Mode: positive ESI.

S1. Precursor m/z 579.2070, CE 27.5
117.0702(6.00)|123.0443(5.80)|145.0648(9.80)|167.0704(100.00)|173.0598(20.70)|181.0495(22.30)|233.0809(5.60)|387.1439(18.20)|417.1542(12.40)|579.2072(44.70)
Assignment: Composition C28H35O13+; not identified further. Confidence 1.00.
Fragment ions: 579.2072 C28H35O13+ (precursor) | 417.1542 C22H25O8+ loss of C6H10O5 | 387.1439 C21H23O7+ loss of C7H12O6 | 233.0809 C13H13O4+ | 181.0495 C9H9O4+ | 173.0598 C11H9O2+ | 167.0704 C9H11O3+ | 145.0648 C10H9O+ | 123.0443 C7H7O2+ | 117.0702 C9H9+

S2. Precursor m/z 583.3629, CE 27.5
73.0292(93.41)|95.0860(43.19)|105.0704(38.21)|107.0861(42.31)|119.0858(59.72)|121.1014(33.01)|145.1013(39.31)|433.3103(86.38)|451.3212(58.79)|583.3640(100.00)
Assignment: Composition C35H51O7+; not identified further. Confidence 0.95.
Fragment ions: 583.3640 C35H51O7+ (precursor) | 451.3212 C30H43O3+ loss of C5H8O4 | 433.3103 C30H41O2+ loss of C5H10O5 | 145.1013 C11H13+ | 121.1014 C9H13+ | 119.0858 C9H11+ | 107.0861 C8H11+ | 105.0704 C8H9+ | 95.0860 C7H11+ | 73.0292 C3H5O2+

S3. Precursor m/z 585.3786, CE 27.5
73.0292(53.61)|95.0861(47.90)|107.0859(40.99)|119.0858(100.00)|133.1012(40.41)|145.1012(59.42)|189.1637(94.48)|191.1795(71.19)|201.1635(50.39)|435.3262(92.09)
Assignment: Composition C35H53O7+; not identified further. Confidence 0.99.
Fragment ions: 435.3262 C30H43O2+ loss of C5H10O5 | 201.1635 C15H21+ | 191.1795 C14H23+ | 189.1637 C14H21+ | 145.1012 C11H13+ | 133.1012 C10H13+ | 119.0858 C9H11+ | 107.0859 C8H11+ | 95.0861 C7H11+ | 73.0292 C3H5O2+

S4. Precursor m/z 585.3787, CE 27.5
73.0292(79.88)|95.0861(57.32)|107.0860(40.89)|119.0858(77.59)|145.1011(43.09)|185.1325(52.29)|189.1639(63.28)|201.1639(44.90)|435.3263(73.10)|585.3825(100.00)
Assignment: Composition C35H53O7+; not identified further. Confidence 0.99.
Fragment ions: 585.3825 C35H53O7+ (precursor) | 435.3263 C30H43O2+ loss of C5H10O5 | 201.1639 C15H21+ | 189.1639 C14H21+ | 185.1325 C14H17+ | 145.1011 C11H13+ | 119.0858 C9H11+ | 107.0860 C8H11+ | 95.0861 C7H11+ | 73.0292 C3H5O2+

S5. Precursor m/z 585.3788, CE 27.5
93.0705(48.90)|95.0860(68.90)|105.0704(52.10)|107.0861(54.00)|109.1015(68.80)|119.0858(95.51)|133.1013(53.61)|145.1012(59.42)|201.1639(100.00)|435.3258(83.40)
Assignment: Composition C35H53O7+; not identified further. Confidence 0.99.
Fragment ions: 435.3258 C30H43O2+ loss of C5H10O5 | 201.1639 C15H21+ | 145.1012 C11H13+ | 133.1013 C10H13+ | 119.0858 C9H11+ | 109.1015 C8H13+ | 107.0861 C8H11+ | 105.0704 C8H9+ | 95.0860 C7H11+ | 93.0705 C7H9+

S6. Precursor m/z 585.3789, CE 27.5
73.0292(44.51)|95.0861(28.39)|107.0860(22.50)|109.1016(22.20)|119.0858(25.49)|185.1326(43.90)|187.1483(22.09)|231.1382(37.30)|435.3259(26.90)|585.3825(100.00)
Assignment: Composition C35H53O7+; not identified further. Confidence 0.99.
Fragment ions: 585.3825 C35H53O7+ (precursor) | 435.3259 C30H43O2+ loss of C5H10O5 | 231.1382 C15H19O2+ | 187.1483 C14H19+ | 185.1326 C14H17+ | 119.0858 C9H11+ | 109.1016 C8H13+ | 107.0860 C8H11+ | 95.0861 C7H11+ | 73.0292 C3H5O2+

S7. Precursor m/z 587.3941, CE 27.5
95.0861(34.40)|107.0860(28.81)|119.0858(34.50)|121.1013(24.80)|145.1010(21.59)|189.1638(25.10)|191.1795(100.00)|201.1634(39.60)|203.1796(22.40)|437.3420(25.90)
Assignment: Composition C35H55O7+; not identified further. Confidence 0.99.
Fragment ions: 437.3420 C30H45O2+ loss of C5H10O5 | 203.1796 C15H23+ | 201.1634 C15H21+ | 191.1795 C14H23+ | 189.1638 C14H21+ | 145.1010 C11H13+ | 121.1013 C9H13+ | 119.0858 C9H11+ | 107.0860 C8H11+ | 95.0861 C7H11+

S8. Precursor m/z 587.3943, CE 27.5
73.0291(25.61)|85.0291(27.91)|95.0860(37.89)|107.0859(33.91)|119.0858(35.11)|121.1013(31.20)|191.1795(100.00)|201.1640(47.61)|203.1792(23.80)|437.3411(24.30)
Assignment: Composition C35H55O7+; not identified further. Confidence 0.99.
Fragment ions: 437.3411 C30H45O2+ loss of C5H10O5 | 203.1792 C15H23+ | 201.1640 C15H21+ | 191.1795 C14H23+ | 121.1013 C9H13+ | 119.0858 C9H11+ | 107.0859 C8H11+ | 95.0860 C7H11+ | 85.0291 C4H5O2+ | 73.0291 C3H5O2+

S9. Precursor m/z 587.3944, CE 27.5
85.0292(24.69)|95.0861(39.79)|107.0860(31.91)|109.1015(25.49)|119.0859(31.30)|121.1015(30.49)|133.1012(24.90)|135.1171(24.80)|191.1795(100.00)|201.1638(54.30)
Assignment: Composition C35H55O7+; not identified further. Class: Prenol lipids. Confidence 0.99.
Fragment ions: 201.1638 C15H21+ | 191.1795 C14H23+ | 135.1171 C10H15+ | 133.1012 C10H13+ | 121.1015 C9H13+ | 119.0859 C9H11+ | 109.1015 C8H13+ | 107.0860 C8H11+ | 95.0861 C7H11+ | 85.0292 C4H5O2+

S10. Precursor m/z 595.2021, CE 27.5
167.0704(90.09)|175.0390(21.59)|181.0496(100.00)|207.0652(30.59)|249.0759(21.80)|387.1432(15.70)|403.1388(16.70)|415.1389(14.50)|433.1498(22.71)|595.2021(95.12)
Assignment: Composition C28H35O14+; not identified further. Confidence 1.00.
Fragment ions: 595.2021 C28H35O14+ (precursor) | 433.1498 C22H25O9+ loss of C6H10O5 | 415.1389 C22H23O8+ loss of C6H12O6 | 403.1388 C21H23O8+ loss of C7H12O6 | 249.0759 C13H13O5+ | 207.0652 C11H11O4+ | 181.0496 C9H9O4+ | 175.0390 C10H7O3+ | 167.0704 C9H11O3+

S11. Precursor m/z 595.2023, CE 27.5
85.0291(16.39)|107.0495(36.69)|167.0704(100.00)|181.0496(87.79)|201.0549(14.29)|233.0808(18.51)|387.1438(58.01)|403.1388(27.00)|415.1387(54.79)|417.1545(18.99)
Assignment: Composition C28H35O14+; not identified further. Confidence 1.00.
Fragment ions: 417.1545 C22H25O8+ loss of C6H10O6 | 415.1387 C22H23O8+ loss of C6H12O6 | 403.1388 C21H23O8+ loss of C7H12O6 | 387.1438 C21H23O7+ | 233.0808 C13H13O4+ | 201.0549 C12H9O3+ | 181.0496 C9H9O4+ | 167.0704 C9H11O3+ | 107.0495 C7H7O+ | 85.0291 C4H5O2+

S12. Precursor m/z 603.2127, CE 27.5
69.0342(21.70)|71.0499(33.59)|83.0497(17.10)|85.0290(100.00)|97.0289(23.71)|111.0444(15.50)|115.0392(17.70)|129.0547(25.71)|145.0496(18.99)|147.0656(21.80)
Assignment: Composition C23H39O18+; not identified further. Confidence 0.98.
Fragment ions: 147.0656 C6H11O4+ | 145.0496 C6H9O4+ | 129.0547 C6H9O3+ | 115.0392 C5H7O3+ | 111.0444 C6H7O2+ | 97.0289 C5H5O2+ | 85.0290 C4H5O2+ | 83.0497 C5H7O+ | 71.0499 C4H7O+ | 69.0342 C4H5O+

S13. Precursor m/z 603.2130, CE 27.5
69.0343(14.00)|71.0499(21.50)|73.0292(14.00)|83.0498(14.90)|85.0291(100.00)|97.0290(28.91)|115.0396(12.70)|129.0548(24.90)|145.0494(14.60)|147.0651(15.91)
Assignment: Composition C23H39O18+; not identified further. Confidence 0.98.
Fragment ions: 147.0651 C6H11O4+ | 145.0494 C6H9O4+ | 129.0548 C6H9O3+ | 115.0396 C5H7O3+ | 97.0290 C5H5O2+ | 85.0291 C4H5O2+ | 83.0498 C5H7O+ | 73.0292 C3H5O2+ | 71.0499 C4H7O+ | 69.0343 C4H5O+

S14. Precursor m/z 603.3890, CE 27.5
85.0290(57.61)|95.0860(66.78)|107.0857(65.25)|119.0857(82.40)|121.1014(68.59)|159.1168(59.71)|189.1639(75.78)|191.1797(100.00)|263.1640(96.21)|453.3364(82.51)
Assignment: Composition C35H55O8+; not identified further. Confidence 0.98.
Fragment ions: 453.3364 C30H45O3+ loss of C5H10O5 | 263.1640 C16H23O3+ | 191.1797 C14H23+ | 189.1639 C14H21+ | 159.1168 C12H15+ | 121.1014 C9H13+ | 119.0857 C9H11+ | 107.0857 C8H11+ | 95.0860 C7H11+ | 85.0290 C4H5O2+

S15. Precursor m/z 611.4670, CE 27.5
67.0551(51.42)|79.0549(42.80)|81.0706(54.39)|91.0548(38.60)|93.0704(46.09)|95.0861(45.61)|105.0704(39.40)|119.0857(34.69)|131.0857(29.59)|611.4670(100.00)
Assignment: Composition C39H63O5+; not identified further. Confidence 0.99.
Fragment ions: 611.4670 C39H63O5+ (precursor) | 131.0857 C10H11+ | 119.0857 C9H11+ | 105.0704 C8H9+ | 95.0861 C7H11+ | 93.0704 C7H9+ | 91.0548 C7H7+ | 81.0706 C6H9+ | 79.0549 C6H7+ | 67.0551 C5H7+

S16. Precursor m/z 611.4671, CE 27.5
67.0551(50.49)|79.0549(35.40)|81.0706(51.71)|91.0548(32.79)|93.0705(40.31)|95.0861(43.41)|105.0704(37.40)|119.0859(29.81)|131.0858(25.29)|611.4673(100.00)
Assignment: Composition C39H63O5+; not identified further. Confidence 0.99.
Fragment ions: 611.4673 C39H63O5+ (precursor) | 131.0858 C10H11+ | 119.0859 C9H11+ | 105.0704 C8H9+ | 95.0861 C7H11+ | 93.0705 C7H9+ | 91.0548 C7H7+ | 81.0706 C6H9+ | 79.0549 C6H7+ | 67.0551 C5H7+

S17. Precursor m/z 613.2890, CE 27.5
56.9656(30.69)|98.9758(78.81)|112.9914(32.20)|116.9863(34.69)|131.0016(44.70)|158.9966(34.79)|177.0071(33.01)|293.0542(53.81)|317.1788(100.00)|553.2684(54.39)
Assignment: Not annotated.

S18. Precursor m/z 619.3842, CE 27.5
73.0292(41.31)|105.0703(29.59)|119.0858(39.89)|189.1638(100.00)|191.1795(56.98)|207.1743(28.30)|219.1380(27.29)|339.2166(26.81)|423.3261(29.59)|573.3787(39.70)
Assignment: Ion C35H55O9+, likely [M+H]+ of C35H54O9; structure open. Confidence 0.94.
Fragment ions: 573.3787 C34H53O7+ loss of CH2O2 | 423.3261 C29H43O2+ loss of C6H12O7 | 339.2166 C19H31O5+ | 219.1380 C14H19O2+ | 207.1743 C14H23O+ | 191.1795 C14H23+ | 189.1638 C14H21+ | 119.0858 C9H11+ | 105.0703 C8H9+ | 73.0292 C3H5O2+

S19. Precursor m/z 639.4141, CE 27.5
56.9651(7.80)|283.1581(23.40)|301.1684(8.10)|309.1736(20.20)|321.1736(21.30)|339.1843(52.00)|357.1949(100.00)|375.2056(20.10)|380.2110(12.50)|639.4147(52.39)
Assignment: Unassigned.

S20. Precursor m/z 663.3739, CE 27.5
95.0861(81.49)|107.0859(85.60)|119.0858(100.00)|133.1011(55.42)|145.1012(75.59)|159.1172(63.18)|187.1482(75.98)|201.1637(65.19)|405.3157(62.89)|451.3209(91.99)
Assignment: Composition C36H55O11+; not identified further. Confidence 1.00.
Fragment ions: 451.3209 C30H43O3+ | 405.3157 C29H41O+ | 201.1637 C15H21+ | 187.1482 C14H19+ | 159.1172 C12H15+ | 145.1012 C11H13+ | 133.1011 C10H13+ | 119.0858 C9H11+ | 107.0859 C8H11+ | 95.0861 C7H11+

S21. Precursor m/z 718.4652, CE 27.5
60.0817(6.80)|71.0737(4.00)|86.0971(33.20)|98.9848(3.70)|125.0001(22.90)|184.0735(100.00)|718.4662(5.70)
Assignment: No confident match or formula.

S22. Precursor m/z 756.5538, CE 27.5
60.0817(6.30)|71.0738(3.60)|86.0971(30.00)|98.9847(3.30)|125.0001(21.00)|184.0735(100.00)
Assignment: PC 34:3, C42H78NO8P, [M+H]+; phosphatidylcholine by its class-specific fragments.
Fragment ions: 184.0735 C5H15NO4P+ | 125.0001 C2H6O4P+ | 86.0971 C5H12N+ | 60.0817 C3H10N+

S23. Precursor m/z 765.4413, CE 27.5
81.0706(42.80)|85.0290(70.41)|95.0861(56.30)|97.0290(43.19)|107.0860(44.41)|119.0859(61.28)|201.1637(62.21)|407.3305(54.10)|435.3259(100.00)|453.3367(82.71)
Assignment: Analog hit: Cauloside C | CC1(C)CCC2(C(=O)O)CCC3(C)C(=CCC4C5(C)CCC(OC6OCC(O)C(O)C6OC6OC(CO)C(O)C(O)C6O)C(C)(CO)C5CCC43C)C2C1 | [M+H]+ | delta -2.0157 | -H2. (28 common, 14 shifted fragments) Ion C41H65O13+, neutral C41H64O13. The link is tentative.
Fragment ions: 453.3367 C30H45O3+ | 435.3259 C30H43O2+ | 407.3305 C29H43O+ | 201.1637 C15H21+ | 119.0859 C9H11+ | 107.0860 C8H11+ | 97.0290 C5H5O2+ | 95.0861 C7H11+ | 85.0290 C4H5O2+ | 81.0706 C6H9+

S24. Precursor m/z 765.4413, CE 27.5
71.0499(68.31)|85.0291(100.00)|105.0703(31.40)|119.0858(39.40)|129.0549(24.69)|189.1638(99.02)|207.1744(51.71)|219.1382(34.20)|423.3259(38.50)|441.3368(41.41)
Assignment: Ion C41H65O13+, likely [M+H]+ of C41H64O13; structure open. Confidence 0.96.
Fragment ions: 441.3368 C29H45O3+ | 423.3259 C29H43O2+ | 219.1382 C14H19O2+ | 207.1744 C14H23O+ | 189.1638 C14H21+ | 129.0549 C6H9O3+ | 119.0858 C9H11+ | 105.0703 C8H9+ | 85.0291 C4H5O2+ | 71.0499 C4H7O+

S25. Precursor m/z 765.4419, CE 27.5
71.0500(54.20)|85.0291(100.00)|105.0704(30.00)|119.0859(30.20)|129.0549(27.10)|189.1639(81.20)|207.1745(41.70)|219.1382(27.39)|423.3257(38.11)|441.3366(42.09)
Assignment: Ion C41H65O13+, likely [M+H]+ of C41H64O13; structure open. Confidence 0.96.
Fragment ions: 441.3366 C29H45O3+ | 423.3257 C29H43O2+ | 219.1382 C14H19O2+ | 207.1745 C14H23O+ | 189.1639 C14H21+ | 129.0549 C6H9O3+ | 119.0859 C9H11+ | 105.0704 C8H9+ | 85.0291 C4H5O2+ | 71.0500 C4H7O+

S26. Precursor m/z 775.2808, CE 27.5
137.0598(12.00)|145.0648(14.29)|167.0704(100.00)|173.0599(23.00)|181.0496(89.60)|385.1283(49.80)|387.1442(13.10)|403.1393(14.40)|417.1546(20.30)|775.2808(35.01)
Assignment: Composition C38H47O17+; not identified further. Confidence 0.97.
Fragment ions: 775.2808 C38H47O17+ (precursor) | 417.1546 C22H25O8+ | 403.1393 C21H23O8+ | 387.1442 C21H23O7+ | 385.1283 C21H21O7+ | 181.0496 C9H9O4+ | 173.0599 C11H9O2+ | 167.0704 C9H11O3+ | 145.0648 C10H9O+ | 137.0598 C8H9O2+

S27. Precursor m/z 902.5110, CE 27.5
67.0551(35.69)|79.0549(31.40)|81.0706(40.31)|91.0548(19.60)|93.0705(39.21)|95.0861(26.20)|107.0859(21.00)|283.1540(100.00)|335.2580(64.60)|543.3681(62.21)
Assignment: Ion C45H76NO17+, likely [M+NH4]+ of C45H72O17; structure open. Confidence 0.94.
Fragment ions: 543.3681 C33H51O6+ | 335.2580 C21H35O3+ | 283.1540 C15H23O5+ | 107.0859 C8H11+ | 95.0861 C7H11+ | 93.0705 C7H9+ | 91.0548 C7H7+ | 81.0706 C6H9+ | 79.0549 C6H7+ | 67.0551 C5H7+

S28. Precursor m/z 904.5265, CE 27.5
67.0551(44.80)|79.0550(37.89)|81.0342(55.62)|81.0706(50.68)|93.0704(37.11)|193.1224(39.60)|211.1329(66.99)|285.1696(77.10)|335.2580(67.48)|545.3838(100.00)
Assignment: Ion C45H78NO17+, likely [M+NH4]+ of C45H74O17; structure open. Confidence 0.97.
Fragment ions: 545.3838 C33H53O6+ | 335.2580 C21H35O3+ | 285.1696 C15H25O5+ | 211.1329 C12H19O3+ | 193.1224 C12H17O2+ | 93.0704 C7H9+ | 81.0706 C6H9+ | 81.0342 C5H5O+ | 79.0550 C6H7+ | 67.0551 C5H7+

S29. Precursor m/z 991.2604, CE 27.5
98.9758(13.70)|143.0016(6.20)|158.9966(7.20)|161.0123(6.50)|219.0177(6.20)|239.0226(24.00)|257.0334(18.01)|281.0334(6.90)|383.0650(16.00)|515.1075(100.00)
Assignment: Unknown.

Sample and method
Species named by the depositors: Ilex latifolia
Acquired on: Q Exactive
Dataset: Reference metabolome of Ilex latifolia, several tissues, redundant spectra removed
